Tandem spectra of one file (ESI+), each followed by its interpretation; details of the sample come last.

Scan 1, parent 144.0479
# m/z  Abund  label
144.0479  100.0  precursor
126.0366  8.4  C6H8NS+
121.9659  4.4
84.9598  6.7
84.0444  11.3  C4H6NO+
Likely formula C6H9NOS ([M+H]+, ion C6H10NOS+). Eluted at 6.5 min.
Possible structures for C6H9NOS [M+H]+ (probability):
- CC(=O)C1=CSCCN1: 0.39
- 1-(2-methylaziridin-1-yl)-2-sulfanylprop-2-en-1-one, C=C(S)C(=O)N1CC1C: 0.06
- cepham, O=C1CC2SCCCN12: 0.05
- something else: 0.50

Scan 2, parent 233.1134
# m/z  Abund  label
233.1137  100.0  precursor
215.1031  42.6  C9H15N2O4+
197.0922  7.5  C9H13N2O3+
179.0814  8.2  C9H11N2O2+
174.0841  3.9
173.0823  4.4
161.0711  6.5  C9H9N2O+
155.0815  13.3  C7H11N2O2+
151.0872  5.0  C8H11N2O+
134.1071  2.9
125.0710  80.2  C6H9N2O+
123.0555  7.9  C6H7N2O+
86.0320  15.8
85.0284  33.7  C4H5O2+
71.0858  2.9
60.0812  4.0  C3H10N+
Likely formula C9H16N2O5 ([M+H]+, ion C9H17N2O5+). Likely class: Azoles. Eluted at 6.5 min.
Possible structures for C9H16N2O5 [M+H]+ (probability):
- CC(O)c1ncc(C(O)C(O)C(O)CO)[nH]1: 0.14
- Cc1ncc(C(O)C(O)C(O)C(O)CO)[nH]1 (in silico): 0.07
- OCC(O)C(O)C(O)C(O)Cc1cnc[nH]1 (in silico): 0.07
- something else: 0.72

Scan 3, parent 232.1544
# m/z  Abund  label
232.1545  76.5  precursor
173.0808  19.2  C8H13O4+
144.1021  2.8  C7H14NO2+
125.0711  3.5
85.0285  100.0  C4H5O2+
60.0810  13.6  C3H10N+
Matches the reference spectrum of CAR 4:0: C11H22NO4, ion [M]+. (acylcarnitine). Eluted at 6.5 min.

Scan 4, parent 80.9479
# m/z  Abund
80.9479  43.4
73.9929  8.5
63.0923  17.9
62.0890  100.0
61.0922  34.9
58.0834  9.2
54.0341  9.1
No annotation. Eluted at 6.5 min.

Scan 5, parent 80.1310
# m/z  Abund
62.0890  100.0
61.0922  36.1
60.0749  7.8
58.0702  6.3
No annotation. Eluted at 6.5 min.

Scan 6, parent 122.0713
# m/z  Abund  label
122.0713  100.0  precursor
81.0448  75.2  C4H5N2+
80.0492  6.0  C5H6N+
Ion formula C6H8N3+; adduct and structure open. Eluted at 6.5 min.

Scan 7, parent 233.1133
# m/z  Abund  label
233.1135  100.0  precursor
215.1028  41.4  C9H15N2O4+
197.0915  6.4  C9H13N2O3+
179.0813  9.1  C9H11N2O2+
174.0841  5.0
161.0714  10.1  C9H9N2O+
155.0820  14.9  C7H11N2O2+
151.0863  4.3  C8H11N2O+
129.9704  2.8
125.0710  88.9  C6H9N2O+
123.0551  8.8  C6H7N2O+
86.0317  12.5
85.0285  29.2  C4H5O2+
60.0809  4.4  C3H10N+
55.9313  2.5
Likely formula C9H16N2O5 ([M+H]+, ion C9H17N2O5+). Likely class: Azoles. Eluted at 6.6 min.
Possible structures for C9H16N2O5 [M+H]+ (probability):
- CC(O)c1ncc(C(O)C(O)C(O)CO)[nH]1: 0.14
- Cc1ncc(C(O)C(O)C(O)C(O)CO)[nH]1 (in silico): 0.07
- OCC(O)C(O)C(O)C(O)Cc1cnc[nH]1 (in silico): 0.07
- something else: 0.72

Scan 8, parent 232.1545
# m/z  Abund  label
232.1545  78.2  precursor
215.1033  2.2
173.0807  17.9  C8H13O4+
144.1021  2.4  C7H14NO2+
125.0713  5.3
85.0285  100.0  C4H5O2+
80.9479  3.2
60.0811  12.1  C3H10N+
[M]+ of CAR 4:0, C11H22NO4; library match, given at the level the spectrum supports. Eluted at 6.6 min.

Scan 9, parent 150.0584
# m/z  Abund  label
150.0587  15.1  precursor
133.0319  74.6  C5H9O2S+
132.1019  7.0
105.9624  3.7
104.0529  100.0  C4H10NS+
102.0549  28.1  C4H8NO2+
88.0758  15.1
87.0264  8.0  C4H7S+
74.0602  5.3  C3H8NO+
61.0109  21.3  C2H5S+
56.0499  84.7  C3H6N+
Neutral formula C5H11NO2S ([M+H]+); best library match Methionine, SMILES CSCCC(N)C(=O)O. Eluted at 6.6 min.

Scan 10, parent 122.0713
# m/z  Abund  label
122.0714  100.0  precursor
81.0448  82.9  C4H5N2+
80.0496  7.6  C5H6N+
Ion formula C6H8N3+; adduct and structure open. Eluted at 6.6 min.

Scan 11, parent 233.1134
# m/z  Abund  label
233.1136  96.4  precursor
215.1028  39.6  C9H15N2O4+
197.0925  7.8  C9H13N2O3+
182.9393  3.2
180.8473  3.8
179.0821  14.3  C9H11N2O2+
161.0710  7.6  C9H9N2O+
155.0815  15.3  C7H11N2O2+
151.0872  5.4  C8H11N2O+
125.0710  100.0  C6H9N2O+
123.0555  7.8  C6H7N2O+
109.0758  7.1  C6H9N2+
86.0320  9.9
85.0284  18.7  C4H5O2+
61.0841  3.4
Likely formula C9H16N2O5 ([M+H]+, ion C9H17N2O5+). Eluted at 6.7 min.
Possible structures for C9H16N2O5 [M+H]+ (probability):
- CC(O)c1ncc(C(O)C(O)C(O)CO)[nH]1: 0.14
- Cc1ncc(C(O)C(O)C(O)C(O)CO)[nH]1 (in silico): 0.07
- OCC(O)C(O)C(O)C(O)Cc1cnc[nH]1 (in silico): 0.07
- something else: 0.72

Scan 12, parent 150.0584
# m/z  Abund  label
150.0583  16.7  precursor
138.8764  3.6
133.0318  81.8  C5H9O2S+
132.1019  13.6
129.1340  3.5
105.9628  5.0
104.0529  100.0  C4H10NS+
102.0549  23.6  C4H8NO2+
88.0758  10.5
87.0263  6.1  C4H7S+
74.0602  9.1  C3H8NO+
74.0239  4.3  C2H4NO2+
61.0110  24.1  C2H5S+
56.0498  86.2  C3H6N+
Neutral formula C5H11NO2S ([M+H]+); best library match Methionine, SMILES CSCCC(N)C(=O)O. Compound class: Carboxylic acids and derivatives. Eluted at 6.7 min.

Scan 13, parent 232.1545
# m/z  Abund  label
232.1545  86.5  precursor
215.1022  3.0
190.8481  3.5
173.0813  20.4  C8H13O4+
125.0710  8.8
85.0285  100.0  C4H5O2+
80.9478  5.6
60.0811  15.1  C3H10N+
Fragments are those of a acylcarnitine. Mass fits CAR 4:0, C11H21NO4, as [M+H]+. Eluted at 6.7 min.

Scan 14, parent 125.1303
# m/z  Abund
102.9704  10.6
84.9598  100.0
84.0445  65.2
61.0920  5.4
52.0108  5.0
No annotation. Eluted at 6.7 min.

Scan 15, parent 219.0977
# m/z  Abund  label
202.0701  11.7
184.0605  38.1  C8H10NO4+
136.8839  6.7
130.0501  100.0  C5H8NO3+
90.0550  7.7  C3H8NO2+
88.0044  5.1
84.0444  43.2  C4H6NO+
60.0445  6.8  C2H6NO+
50.0115  6.2
Likely formula C8H14N2O5 ([M+H]+, ion C8H15N2O5+). Likely class: Carboxylic acids and derivatives. Eluted at 6.7 min.
Possible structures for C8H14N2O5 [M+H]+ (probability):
- N-lactoylglutamine, CC(O)C(=O)NC(CCC(N)=O)C(=O)O: 0.49
- something else: 0.51

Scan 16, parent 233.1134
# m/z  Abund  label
233.1134  100.0  precursor
215.1030  41.2  C9H15N2O4+
197.0925  12.6  C9H13N2O3+
179.0824  8.3  C9H11N2O2+
161.0708  9.8  C9H9N2O+
155.0816  11.1  C7H11N2O2+
133.9182  5.0
125.0711  90.9  C6H9N2O+
109.0759  5.2  C6H9N2+
90.9527  4.8
86.0319  6.7
85.0284  11.3  C4H5O2+
53.8951  5.5
Likely formula C9H16N2O5 ([M+H]+, ion C9H17N2O5+). Eluted at 6.7 min.
Possible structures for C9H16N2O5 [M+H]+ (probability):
- CC(O)c1ncc(C(O)C(O)C(O)CO)[nH]1: 0.14
- Cc1ncc(C(O)C(O)C(O)C(O)CO)[nH]1 (in silico): 0.07
- OCC(O)C(O)C(O)C(O)Cc1cnc[nH]1 (in silico): 0.07
- something else: 0.72

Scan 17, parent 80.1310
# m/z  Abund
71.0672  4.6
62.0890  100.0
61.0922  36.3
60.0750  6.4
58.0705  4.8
Unknown. Eluted at 6.7 min.

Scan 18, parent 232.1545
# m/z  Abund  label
232.1545  79.3  precursor
215.1038  5.1
190.8482  10.9
173.0811  22.4  C8H13O4+
172.9837  3.4
125.0711  9.1
85.0285  100.0  C4H5O2+
80.9480  9.5
60.0812  12.7  C3H10N+
Level 3: CAR 4:0 | C11H21NO4 | [M+H]+. Eluted at 6.7 min.

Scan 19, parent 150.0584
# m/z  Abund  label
150.0575  16.1  precursor
133.0320  87.9  C5H9O2S+
132.1019  26.3
113.0218  7.7
104.0528  95.0  C4H10NS+
102.0549  26.7  C4H8NO2+
88.0754  15.3
61.0109  28.2  C2H5S+
56.0499  100.0  C3H6N+
50.9417  8.1
Level 2: Methionine | C5H11NO2S | [M+H]+ | CSCCC(N)C(=O)O. Belongs to Carboxylic acids and derivatives. Eluted at 6.7 min.

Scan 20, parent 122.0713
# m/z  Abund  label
122.0713  100.0  precursor
120.1633  6.5
114.0313  5.4
81.0448  72.2  C4H5N2+
80.0495  9.3  C5H6N+
Ion formula C6H8N3+; adduct and structure open. Eluted at 6.7 min.

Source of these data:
MS platform: Q Exactive HF
Study design: Study of how the MYC co-factor Host Cell Factor-1 contributes to MYC-driven gene expression in a B cell lymphoma model using loss and gain of function.
Preparation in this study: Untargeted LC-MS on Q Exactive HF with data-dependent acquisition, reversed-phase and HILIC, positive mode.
Run type: pooled QC
Method: HILIC, positive mode, DDA
Study: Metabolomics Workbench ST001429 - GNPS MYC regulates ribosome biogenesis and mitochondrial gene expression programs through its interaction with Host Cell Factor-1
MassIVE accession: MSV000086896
